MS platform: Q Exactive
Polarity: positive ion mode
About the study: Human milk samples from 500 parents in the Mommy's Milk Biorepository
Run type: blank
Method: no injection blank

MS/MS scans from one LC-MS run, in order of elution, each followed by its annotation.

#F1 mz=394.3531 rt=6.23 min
strong (>30%): 89.0598 195.1228 [C8H19O5+ (loss of C13H29N)] 133.0860
medium (5-30%): 71.0859 [C5H11+] 57.0704 [C4H9+] 85.1013 [C6H13+] 107.0703 [C4H11O3+] 196.1264 177.1124 90.0632
Which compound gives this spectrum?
Likely formula C21H44O5 ([M+NH4]+, ion C21H48NO5+). Class: Organooxygen compounds. Estimated probability 0.97.
Candidates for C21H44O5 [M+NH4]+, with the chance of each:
2-[2-[2-(2-tridecoxyethoxy)ethoxy]ethoxy]ethanol, CCCCCCCCCCCCCOCCOCCOCCOCCO (30%)
2-[2-[2-[2-(11-methyldodecoxy)ethoxy]ethoxy]ethoxy]ethanol, CC(C)CCCCCCCCCCOCCOCCOCCOCCO (5%)
other (65%)

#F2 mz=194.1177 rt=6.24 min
strong (>30%): 194.1177 [precursor] 135.0441 [C8H7O2+ (loss of C3H9N)]
medium (5-30%): 89.0598 58.0657 [C3H8N+ (loss of C8H8O2)] 135.1169 [C10H15+ (loss of CHNO2)] 59.0496 [C3H7O+ (loss of C8H9NO)] 133.0857
weak (<5%): 125.9645 149.0603 [C9H9O2+ (loss of C2H7N)] 172.9780
Best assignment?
Composition C11H16NO2+; not identified further. Estimated probability 0.99.
Candidates, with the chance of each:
(3-carboxyphenyl)methyl-trimethylazanium, C[N+](C)(C)Cc1cccc(C(=O)O)c1 as [M]+ (22%)
(4-carboxyphenyl)methyl-trimethylazanium, C[N+](C)(C)Cc1ccc(C(=O)O)cc1 as [M]+ (17%)
1,3-Benzodioxolylbutanamine, CCC(N)Cc1ccc2c(c1)OCO2 as [M+H]+ (11%)
C[N+](C)(C)CC(=O)c1ccc(O)cc1 as [M]+ (in silico) (3%)
other (47%)

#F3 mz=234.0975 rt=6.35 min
strong (>30%): 73.0287 [C3H5O2+ (loss of C6H11NO4)] 188.0920 [C8H14NO4+ (loss of CH2O2)]
medium (5-30%): 234.0975 [precursor] 217.1074
weak (<5%): 91.8924 74.0321 101.0598 155.0705 160.0973 116.0705
What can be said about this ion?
Composition C9H16NO6+; not identified further. Class: Carboxylic acids and derivatives. Estimated probability 0.99.
Candidates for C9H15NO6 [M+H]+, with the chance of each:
2-[bis(2-formyloxyethyl)amino]ethyl formate, O=COCCN(CCOC=O)CCOC=O (42%)
3-[bis(2-formyloxyethyl)amino]propanoic acid, O=COCCN(CCOC=O)CCC(=O)O (5%)
3-[bis(2-carboxyethyl)amino]propanoic acid, O=C(O)CCN(CCC(=O)O)CCC(=O)O (4%)
other (49%)

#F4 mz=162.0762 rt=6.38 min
strong (>30%): 73.0287 [C3H5O2+ (loss of C3H7NO2)] 116.0707 [C5H10NO2+ (loss of CH2O2)]
medium (5-30%): 162.0761 [precursor] 70.0654 [C4H8N+ (loss of C2H4O4)] 117.0740 72.0447 [C3H6NO+ (loss of C3H6O3)] 144.0656 [C6H10NO3+ (loss of H2O)] 91.8910
weak (<5%): 88.0759 74.0322
Annotation?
Composition C6H12NO4+; not identified further. Class: Carboxylic acids and derivatives. Estimated probability 1.00.

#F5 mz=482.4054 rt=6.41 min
strong (>30%): 89.0598 133.0862 283.1757 [C12H27O7+ (loss of C13H29N)]
medium (5-30%): 177.1122 110.0082 441.4969 239.1486 [C10H23O6+] 117.0865 110.8543 253.8784
What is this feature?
Likely formula C25H52O7 ([M+NH4]+, ion C25H56NO7+). Class: Organooxygen compounds. Estimated probability 0.95.
Candidates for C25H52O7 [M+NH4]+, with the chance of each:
CCCCCCCCCCCCCOCCOCCOCCOCCOCCOCCO (50%)
other (50%)

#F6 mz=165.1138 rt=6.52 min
strong (>30%): 124.0871 [C6H10N3+ (loss of C2H3N)] 84.9599 83.0606 [C4H7N2+ (loss of C4H6N2)]
medium (5-30%): 59.0609 [C2H7N2+ (loss of C6H6N2)] 165.1136 [precursor] 107.0604 [C6H7N2+ (loss of C2H6N2)] 125.0709 80.9480 102.9702 105.0699
What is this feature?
Composition C8H13N4+; not identified further. Estimated probability 1.00.

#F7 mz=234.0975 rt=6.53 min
strong (>30%): 73.0288 [C3H5O2+ (loss of C6H11NO4)] 188.0919 [C8H14NO4+ (loss of CH2O2)]
medium (5-30%): 234.0971 [precursor] 217.1075
weak (<5%): 74.0321 91.8923 116.0707 189.0957 101.0598 80.9481
Annotation?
Composition C9H16NO6+; not identified further. Class: Carboxylic acids and derivatives. Estimated probability 0.99.
Candidates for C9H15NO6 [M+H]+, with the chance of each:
2-[bis(2-formyloxyethyl)amino]ethyl formate, O=COCCN(CCOC=O)CCOC=O (42%)
3-[bis(2-formyloxyethyl)amino]propanoic acid, O=COCCN(CCOC=O)CCC(=O)O (5%)
3-[bis(2-carboxyethyl)amino]propanoic acid, O=C(O)CCN(CCC(=O)O)CCC(=O)O (4%)
other (49%)

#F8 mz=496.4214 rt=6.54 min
strong (>30%): 89.0599 133.0861 283.1754 [C12H27O7+]
medium (5-30%): 177.1124 284.1788 87.0443 [C4H7O2+]
weak (<5%): 479.2997 429.1695 90.0631 333.7853
What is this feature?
Likely formula C26H54O7 ([M+NH4]+, ion C26H58NO7+). Class: Organooxygen compounds. Estimated probability 0.90.
Candidates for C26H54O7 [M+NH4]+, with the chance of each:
3,6,9,12,15,18-Hexaoxadotriacontan-1-ol, CCCCCCCCCCCCCCOCCOCCOCCOCCOCCOCCO (30%)
CCCCCCCCCCCCC(C)OCCOCCOCCOCCOCCOCCO (in silico) (7%)
other (63%)

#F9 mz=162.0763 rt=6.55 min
strong (>30%): 73.0287 [C3H5O2+ (loss of C3H7NO2)] 116.0708 [C5H10NO2+ (loss of CH2O2)]
medium (5-30%): 162.0761 [precursor] 70.0655 [C4H8N+ (loss of C2H4O4)] 117.0738 144.0656 [C6H10NO3+ (loss of H2O)]
weak (<5%): 74.0321 105.0337
Identity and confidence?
Composition C6H12NO4+; not identified further. Class: Carboxylic acids and derivatives. Estimated probability 1.00.

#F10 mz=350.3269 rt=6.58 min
strong (>30%): 151.0967 [C6H15O4+ (loss of C13H29N)] 89.0599
medium (5-30%): 133.0862 81.0702 [C6H9+] 57.0704 [C4H9+] 185.1541 [C11H21O2+ (loss of C8H23NO2)] 85.1014 [C6H13+]
weak (<5%): 128.8951 152.0997 123.1172 [C9H15+]
Annotation?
Likely formula C19H40O4 ([M+NH4]+, ion C19H44NO4+). Class: Organooxygen compounds. Estimated probability 0.94.
Candidates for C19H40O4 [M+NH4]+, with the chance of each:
2-[2-(2-tridecoxyethoxy)ethoxy]ethanol, CCCCCCCCCCCCCOCCOCCOCCO (50%)
2-[2-(2-tridecan-2-yloxyethoxy)ethoxy]ethanol, CCCCCCCCCCCC(C)OCCOCCOCCO (9%)
other (41%)

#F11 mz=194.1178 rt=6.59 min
strong (>30%): 194.1177 [precursor] 135.0441 [C8H7O2+ (loss of C3H9N)]
medium (5-30%): 89.0598 135.1168 [C10H15+ (loss of CHNO2)] 58.0656 [C3H8N+ (loss of C8H8O2)] 59.0496 [C3H7O+ (loss of C8H9NO)]
weak (<5%): 133.0859 149.9616 79.9290 176.1077 [C11H14NO+ (loss of H2O)]
Which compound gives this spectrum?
Composition C11H16NO2+; not identified further. Estimated probability 0.99.
Candidates, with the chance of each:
(3-carboxyphenyl)methyl-trimethylazanium, C[N+](C)(C)Cc1cccc(C(=O)O)c1 as [M]+ (22%)
(4-carboxyphenyl)methyl-trimethylazanium, C[N+](C)(C)Cc1ccc(C(=O)O)cc1 as [M]+ (17%)
1,3-Benzodioxolylbutanamine, CCC(N)Cc1ccc2c(c1)OCO2 as [M+H]+ (11%)
C[N+](C)(C)CC(=O)c1ccc(O)cc1 as [M]+ (in silico) (3%)
other (47%)

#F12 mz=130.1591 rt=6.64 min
strong (>30%): 130.1591 [precursor]
medium (5-30%): 74.0968 [C4H12N+ (loss of C4H8)] 88.1122 [C5H14N+ (loss of C3H6)] 57.0704 [C4H9+ (loss of C4H11N)] 85.0763 88.0757 86.0965 [C5H12N+ (loss of C3H8)] 70.0655 91.8910 73.0287
Which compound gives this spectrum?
Composition C8H20N+; not identified further. Estimated probability 1.00.
